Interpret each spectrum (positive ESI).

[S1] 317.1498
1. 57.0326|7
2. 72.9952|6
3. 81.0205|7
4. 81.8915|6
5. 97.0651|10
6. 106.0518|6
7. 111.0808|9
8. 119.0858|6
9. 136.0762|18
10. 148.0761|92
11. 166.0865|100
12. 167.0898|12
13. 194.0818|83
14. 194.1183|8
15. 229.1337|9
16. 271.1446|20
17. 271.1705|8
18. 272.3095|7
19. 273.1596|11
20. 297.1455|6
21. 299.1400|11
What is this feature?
The ion is C17H21N2O4+. It comes off at 195 s.
Assigned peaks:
  299.1400 = C17H19N2O3+ (H2O lost)
  273.1596 = C16H21N2O2+ (CO2 lost)
  271.1446 = C16H19N2O2+ (CH2O2 lost)
  229.1337 = C14H17N2O+ (C3H4O3 lost)
  194.1183 = C11H16NO2+
  194.0818 = C10H12NO3+
  166.0865 = C9H12NO2+
  148.0761 = C9H10NO+
  136.0762 = C8H10NO+
  119.0858 = C9H11+
  111.0808 = C7H11O+
  97.0651 = C6H9O+

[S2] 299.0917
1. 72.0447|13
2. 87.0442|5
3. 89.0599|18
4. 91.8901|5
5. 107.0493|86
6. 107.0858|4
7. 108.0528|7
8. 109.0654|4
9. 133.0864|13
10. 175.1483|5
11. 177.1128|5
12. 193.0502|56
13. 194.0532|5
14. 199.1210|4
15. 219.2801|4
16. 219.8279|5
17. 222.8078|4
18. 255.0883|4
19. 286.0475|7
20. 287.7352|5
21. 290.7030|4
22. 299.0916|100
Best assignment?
Ion C17H15O5+, likely [M+H]+ of C17H14O5; structure open. Class: Benzopyrans. It comes off at 235 s.
Assigned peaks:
  299.0916 = C17H15O5+ precursor
  193.0502 = C10H9O4+
  109.0654 = C7H9O+
  107.0493 = C7H7O+
  87.0442 = C4H7O2+

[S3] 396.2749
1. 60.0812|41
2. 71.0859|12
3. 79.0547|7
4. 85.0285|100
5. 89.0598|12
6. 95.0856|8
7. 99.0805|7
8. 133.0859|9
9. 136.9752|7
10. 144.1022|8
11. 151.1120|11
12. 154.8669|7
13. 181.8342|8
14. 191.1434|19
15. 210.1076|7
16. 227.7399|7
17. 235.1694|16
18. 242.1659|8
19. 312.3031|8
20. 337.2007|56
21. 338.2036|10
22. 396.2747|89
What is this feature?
acylcarnitine; CAR 15:3;O; C22H37NO5; [M+H]+. It comes off at 264 s.
Assigned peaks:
  396.2747 = C22H38NO5+ precursor
  337.2007 = C19H29O5+ (C3H9N lost)
  235.1694 = C15H23O2+
  191.1434 = C13H19O+
  151.1120 = C10H15O+
  144.1022 = C7H14NO2+
  99.0805 = C6H11O+
  95.0856 = C7H11+
  85.0285 = C4H5O2+
  79.0547 = C6H7+
  71.0859 = C5H11+
  60.0812 = C3H10N+

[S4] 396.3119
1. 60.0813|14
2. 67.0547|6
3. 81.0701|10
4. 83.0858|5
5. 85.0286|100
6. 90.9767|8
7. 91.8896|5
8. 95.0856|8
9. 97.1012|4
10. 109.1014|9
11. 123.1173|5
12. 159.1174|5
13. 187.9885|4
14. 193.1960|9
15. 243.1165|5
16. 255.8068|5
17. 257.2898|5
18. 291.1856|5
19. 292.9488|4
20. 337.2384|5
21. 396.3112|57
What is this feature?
Lipid: CAR 16:2 (C23H41NO4, [M+H]+). It comes off at 284 s.
Assigned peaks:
  396.3112 = C23H42NO4+ precursor
  337.2384 = C20H33O4+ (C3H9N lost)
  193.1960 = C14H25+
  159.1174 = C12H15+
  123.1173 = C9H15+
  109.1014 = C8H13+
  97.1012 = C7H13+
  95.0856 = C7H11+
  85.0286 = C4H5O2+
  83.0858 = C6H11+
  81.0701 = C6H9+
  67.0547 = C5H7+
  60.0813 = C3H10N+

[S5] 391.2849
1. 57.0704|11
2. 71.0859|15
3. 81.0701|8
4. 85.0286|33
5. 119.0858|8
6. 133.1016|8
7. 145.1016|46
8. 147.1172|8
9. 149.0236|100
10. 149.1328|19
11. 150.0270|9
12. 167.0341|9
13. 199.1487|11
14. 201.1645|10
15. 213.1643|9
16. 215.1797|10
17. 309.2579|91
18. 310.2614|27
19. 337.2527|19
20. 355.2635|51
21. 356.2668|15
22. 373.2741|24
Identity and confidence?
The ion is C24H39O4+. Class: Steroids and steroid derivatives. It comes off at 281 s.
Assigned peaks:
  373.2741 = C24H37O3+ (H2O lost)
  355.2635 = C24H35O2+ (2 H2O lost)
  337.2527 = C24H33O+ (3 H2O lost)
  309.2579 = C23H33+ (CH6O4 lost)
  215.1797 = C16H23+
  213.1643 = C16H21+
  201.1645 = C15H21+
  199.1487 = C15H19+
  167.0341 = C8H7O4+
  149.1328 = C11H17+
  149.0236 = C8H5O3+
  147.1172 = C11H15+
  145.1016 = C11H13+
  133.1016 = C10H13+
  119.0858 = C9H11+
  85.0286 = C4H5O2+
  81.0701 = C6H9+
  71.0859 = C5H11+
  57.0704 = C4H9+

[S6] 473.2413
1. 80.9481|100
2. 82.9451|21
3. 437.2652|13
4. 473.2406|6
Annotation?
Not annotated. It comes off at 297 s.

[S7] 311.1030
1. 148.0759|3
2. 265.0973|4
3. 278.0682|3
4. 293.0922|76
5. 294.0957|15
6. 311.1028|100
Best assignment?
The ion is C17H15N2O4+. It comes off at 186 s.
Assigned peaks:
  311.1028 = C17H15N2O4+ precursor
  293.0922 = C17H13N2O3+ (H2O lost)
  265.0973 = C16H13N2O2+ (CH2O2 lost)
  148.0759 = C9H10NO+

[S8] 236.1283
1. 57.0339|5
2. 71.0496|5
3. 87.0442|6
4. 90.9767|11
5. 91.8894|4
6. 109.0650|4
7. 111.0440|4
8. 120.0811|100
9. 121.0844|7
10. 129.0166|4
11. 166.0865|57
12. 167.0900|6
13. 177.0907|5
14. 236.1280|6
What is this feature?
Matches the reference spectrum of Phe-C4:0. Formula C13H17NO3, ion [M+H]+, structure CCCC(=O)NC(Cc1ccccc1)C(=O)O. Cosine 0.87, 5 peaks. It comes off at 200 s.
Assigned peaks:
  236.1280 = C13H18NO3+ precursor
  166.0865 = C9H12NO2+ (*NC(Cc1ccccc1)C(=O)O)
  120.0811 = C8H10N+ phenylalanine immonium
  71.0496 = C4H7O+ (*C(=O)CCC)

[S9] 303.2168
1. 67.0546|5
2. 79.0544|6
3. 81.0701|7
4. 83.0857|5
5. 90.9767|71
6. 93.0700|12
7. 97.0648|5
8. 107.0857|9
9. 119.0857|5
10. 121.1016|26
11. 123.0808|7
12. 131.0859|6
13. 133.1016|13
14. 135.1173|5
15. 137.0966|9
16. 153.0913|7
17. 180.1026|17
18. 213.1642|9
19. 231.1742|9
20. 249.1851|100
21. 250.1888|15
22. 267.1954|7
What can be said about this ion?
Ion C16H31O5+, likely [M+H]+ of C16H30O5; structure open. Class: Fatty Acyls. It comes off at 235 s.
Assigned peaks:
  267.1954 = C16H27O3+ (2 H2O lost)
  249.1851 = C16H25O2+ (3 H2O lost)
  231.1742 = C16H23O+ (H8O4 lost)
  213.1642 = C16H21+ (H10O5 lost)
  153.0913 = C9H13O2+
  137.0966 = C9H13O+
  135.1173 = C10H15+
  133.1016 = C10H13+
  131.0859 = C10H11+
  123.0808 = C8H11O+
  121.1016 = C9H13+
  119.0857 = C9H11+
  107.0857 = C8H11+
  97.0648 = C6H9O+
  93.0700 = C7H9+
  83.0857 = C6H11+
  81.0701 = C6H9+
  79.0544 = C6H7+
  67.0546 = C5H7+

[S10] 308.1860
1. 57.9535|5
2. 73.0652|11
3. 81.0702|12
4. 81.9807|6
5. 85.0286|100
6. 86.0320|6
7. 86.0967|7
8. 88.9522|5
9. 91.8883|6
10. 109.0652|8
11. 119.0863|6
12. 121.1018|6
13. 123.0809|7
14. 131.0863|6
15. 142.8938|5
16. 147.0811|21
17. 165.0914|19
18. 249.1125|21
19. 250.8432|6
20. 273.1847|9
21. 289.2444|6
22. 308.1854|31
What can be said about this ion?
The ion is C17H26NO4+. It comes off at 198 s.
Assigned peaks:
  308.1854 = C17H26NO4+ precursor
  249.1125 = C14H17O4+ (C3H9N lost)
  165.0914 = C10H13O2+
  147.0811 = C10H11O+
  131.0863 = C10H11+
  123.0809 = C8H11O+
  121.1018 = C9H13+
  119.0863 = C9H11+
  109.0652 = C7H9O+
  86.0967 = C5H12N+
  85.0286 = C4H5O2+
  81.0702 = C6H9+
  73.0652 = C4H9O+

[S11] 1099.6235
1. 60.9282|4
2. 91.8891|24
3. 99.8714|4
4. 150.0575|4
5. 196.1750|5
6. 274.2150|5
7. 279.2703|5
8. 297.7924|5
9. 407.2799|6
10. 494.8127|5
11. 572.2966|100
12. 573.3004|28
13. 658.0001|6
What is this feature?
Unknown. It comes off at 305 s.

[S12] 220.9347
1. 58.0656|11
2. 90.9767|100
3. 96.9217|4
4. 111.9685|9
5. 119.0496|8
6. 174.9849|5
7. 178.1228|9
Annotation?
Not annotated. It comes off at 260 s.

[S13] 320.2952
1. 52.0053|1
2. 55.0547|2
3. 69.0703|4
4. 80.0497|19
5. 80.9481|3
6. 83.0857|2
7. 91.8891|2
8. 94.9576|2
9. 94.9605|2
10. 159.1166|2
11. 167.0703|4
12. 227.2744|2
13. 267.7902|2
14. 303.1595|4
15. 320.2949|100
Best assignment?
The ion is C21H38NO+. It comes off at 254 s.
Assigned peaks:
  320.2949 = C21H38NO+ precursor
  227.2744 = C16H35+ (C5H3NO lost)
  159.1166 = C12H15+
  83.0857 = C6H11+
  80.0497 = C5H6N+
  69.0703 = C5H9+
  55.0547 = C4H7+

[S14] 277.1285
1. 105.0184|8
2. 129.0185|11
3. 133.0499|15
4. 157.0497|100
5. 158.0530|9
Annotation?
Putatively Triethyl citrate (C12H20O7, [M+H]+): CCOC(=O)CC(O)(CC(=O)OCC)C(=O)OCC. It comes off at 218 s.
Assigned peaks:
  157.0497 = C7H9O4+
  133.0499 = C5H9O4+
  129.0185 = C5H5O4+
  105.0184 = C3H5O4+

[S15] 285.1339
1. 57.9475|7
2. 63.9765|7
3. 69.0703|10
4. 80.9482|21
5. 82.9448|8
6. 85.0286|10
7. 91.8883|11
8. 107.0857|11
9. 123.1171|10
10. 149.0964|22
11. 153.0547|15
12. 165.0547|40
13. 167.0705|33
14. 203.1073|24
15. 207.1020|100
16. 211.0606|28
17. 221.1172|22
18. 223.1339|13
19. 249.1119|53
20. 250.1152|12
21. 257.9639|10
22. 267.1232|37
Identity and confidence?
Ion C14H21O6+, likely [M+H]+ of C14H20O6; structure open. It comes off at 196 s.
Assigned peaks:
  267.1232 = C14H19O5+ (H2O lost)
  249.1119 = C14H17O4+ (2 H2O lost)
  223.1339 = C13H19O3+ (CH2O3 lost)
  221.1172 = C13H17O3+ (CH2O2 + H2O lost)
  211.0606 = C10H11O5+ (C4H10O lost)
  207.1020 = C12H15O3+ (C2H6O3 lost)
  203.1073 = C13H15O2+ (CH6O4 lost)
  167.0705 = C9H11O3+
  165.0547 = C9H9O3+
  153.0547 = C8H9O3+
  149.0964 = C10H13O+
  123.1171 = C9H15+
  107.0857 = C8H11+
  85.0286 = C4H5O2+
  69.0703 = C5H9+
Ranked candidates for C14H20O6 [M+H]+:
  0.29 Cc1c(CCCC(C)O)oc(CCC(=O)O)c1C(=O)O
  0.03 CCC(O)CCc1oc(CCC(=O)O)c(C(=O)O)c1C (in silico)
  0.68 not listed

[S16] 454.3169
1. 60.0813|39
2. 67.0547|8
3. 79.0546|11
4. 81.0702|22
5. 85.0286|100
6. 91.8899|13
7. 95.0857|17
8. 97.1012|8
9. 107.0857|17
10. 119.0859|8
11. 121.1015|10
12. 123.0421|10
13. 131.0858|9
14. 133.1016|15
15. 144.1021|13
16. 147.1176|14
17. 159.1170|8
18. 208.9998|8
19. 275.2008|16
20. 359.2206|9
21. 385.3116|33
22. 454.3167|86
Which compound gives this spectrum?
[M+H]+ of CAR 18:3;O2, C25H43NO6 (rule-based lipid annotation). It comes off at 251 s.
Assigned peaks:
  454.3167 = C25H44NO6+ precursor
  275.2008 = C18H27O2+
  159.1170 = C12H15+
  147.1176 = C11H15+
  144.1021 = C7H14NO2+
  133.1016 = C10H13+
  131.0858 = C10H11+
  121.1015 = C9H13+
  119.0859 = C9H11+
  107.0857 = C8H11+
  97.1012 = C7H13+
  95.0857 = C7H11+
  85.0286 = C4H5O2+
  81.0702 = C6H9+
  79.0546 = C6H7+
  67.0547 = C5H7+
  60.0813 = C3H10N+

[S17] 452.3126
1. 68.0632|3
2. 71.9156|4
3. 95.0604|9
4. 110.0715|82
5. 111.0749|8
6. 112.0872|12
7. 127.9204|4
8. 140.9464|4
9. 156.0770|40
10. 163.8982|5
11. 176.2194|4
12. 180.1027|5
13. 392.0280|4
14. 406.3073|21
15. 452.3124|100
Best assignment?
Ion C24H42N3O5+, likely [M+H]+ of C24H41N3O5; structure open. Class: Carboxylic acids and derivatives. It comes off at 208 s.
Assigned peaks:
  452.3124 = C24H42N3O5+ precursor
  406.3073 = C23H40N3O3+ (CH2O2 lost)
  180.1027 = C10H14NO2+
  156.0770 = C6H10N3O2+
  112.0872 = C5H10N3+
  110.0715 = C5H8N3+
  95.0604 = C5H7N2+
Ranked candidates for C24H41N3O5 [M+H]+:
  0.12 O=C(O)CCCCCCCCCCCCCCCCC(=O)NC(Cc1cnc[nH]1)C(=O)O (in silico)
  0.04 O=C(CCCCCCCC1OC1CCCCCCCCO)NC(Cc1cnc[nH]1)C(=O)O (in silico)
  0.84 not listed

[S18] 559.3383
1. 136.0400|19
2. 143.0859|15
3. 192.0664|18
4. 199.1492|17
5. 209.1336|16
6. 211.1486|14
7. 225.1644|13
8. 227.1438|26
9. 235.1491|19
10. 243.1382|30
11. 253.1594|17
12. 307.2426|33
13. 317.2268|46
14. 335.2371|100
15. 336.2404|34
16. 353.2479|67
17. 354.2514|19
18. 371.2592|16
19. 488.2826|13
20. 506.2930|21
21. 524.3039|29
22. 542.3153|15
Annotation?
Ion C31H47N2O7+, likely [M+NH4]+ of C31H43NO7; structure open. Class: Steroids and steroid derivatives. It comes off at 255 s.
Assigned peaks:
  506.2930 = C31H40NO5+ (2 H2O + NH3 lost)
  371.2592 = C24H35O3+
  353.2479 = C24H33O2+
  335.2371 = C24H31O+
  317.2268 = C24H29+
  307.2426 = C23H31+
  253.1594 = C18H21O+
  243.1382 = C16H19O2+
  235.1491 = C18H19+
  227.1438 = C16H19O+
  225.1644 = C17H21+
  211.1486 = C16H19+
  209.1336 = C16H17+
  199.1492 = C15H19+
  192.0664 = C10H10NO3+
  143.0859 = C11H11+
  136.0400 = C7H6NO2+
Ranked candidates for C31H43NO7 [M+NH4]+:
  0.20 CC(CCC(=O)Nc1ccc(O)c(C(=O)O)c1)C1CCC2C3C(=O)CC4CC(O)CCC4(C)C3CC(O)C12C (in silico)
  0.80 not listed

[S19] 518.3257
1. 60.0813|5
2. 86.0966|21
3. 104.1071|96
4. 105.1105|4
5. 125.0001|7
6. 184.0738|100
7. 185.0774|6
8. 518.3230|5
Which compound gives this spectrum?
LPC 18:3, C26H48NO7P, [M+H]+; lysophosphatidylcholine by its class-specific fragments. It comes off at 290 s.
Assigned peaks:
  518.3230 = C26H49NO7P+ precursor
  184.0738 = C5H15NO4P+
  125.0001 = C2H6O4P+
  104.1071 = C5H14NO+
  86.0966 = C5H12N+
  60.0813 = C3H10N+

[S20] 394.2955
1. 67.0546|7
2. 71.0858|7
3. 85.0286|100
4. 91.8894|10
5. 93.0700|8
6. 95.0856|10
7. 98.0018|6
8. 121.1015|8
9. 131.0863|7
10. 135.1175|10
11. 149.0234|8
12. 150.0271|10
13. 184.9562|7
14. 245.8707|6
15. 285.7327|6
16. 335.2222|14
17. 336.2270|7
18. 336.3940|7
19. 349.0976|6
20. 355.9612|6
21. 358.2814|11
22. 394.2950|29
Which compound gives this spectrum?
The ion is C23H40NO4+. Class: Fatty Acyls. It comes off at 295 s.
Assigned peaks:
  394.2950 = C23H40NO4+ precursor
  335.2222 = C20H31O4+ (C3H9N lost)
  149.0234 = C8H5O3+
  135.1175 = C10H15+
  131.0863 = C10H11+
  121.1015 = C9H13+
  95.0856 = C7H11+
  93.0700 = C7H9+
  85.0286 = C4H5O2+
  71.0858 = C5H11+
  67.0546 = C5H7+

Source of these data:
Sample origin: Homo sapiens
Instrument: Q Exactive
Preparation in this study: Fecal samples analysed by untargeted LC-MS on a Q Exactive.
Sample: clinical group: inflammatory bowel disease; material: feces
Data set: IBD Stool Samples Metabolomics
Accession: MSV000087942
